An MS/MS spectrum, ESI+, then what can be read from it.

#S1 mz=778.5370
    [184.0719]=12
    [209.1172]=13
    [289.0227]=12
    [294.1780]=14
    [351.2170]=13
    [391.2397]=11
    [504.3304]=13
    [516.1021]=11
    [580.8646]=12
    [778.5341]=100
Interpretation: phosphatidylcholine; PC 36:6; C44H76NO8P; [M+H]+. Only the total of carbons and double bonds is known. RT 401 s.
Peak formulas, by exact mass: 778.5341 = C44H77NO8P+ (precursor); 351.2170 = C20H31O5+; 209.1172 = C12H17O3+; 184.0719 = C9H12O4+•

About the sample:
Sample origin: Homo sapiens
Mass spectrometer: maXis
Preparation in this study: Skin sampled with 50% ethanol-soaked cotton swabs, extracted with 100% methanol, internal standards sulfamethizole and sulfachloropyridazine; reverse-phase C18 LC-MS, ESI positive, maXis Impact HD.
Clinical group: transplant recipients, chronic illness
Method: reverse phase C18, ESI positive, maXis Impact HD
Material: axilla skin swab
Extract: methanol 100%
Treatment: immunosuppressant therapy after organ transplant
Side: Left
Time: clinic visit
Study: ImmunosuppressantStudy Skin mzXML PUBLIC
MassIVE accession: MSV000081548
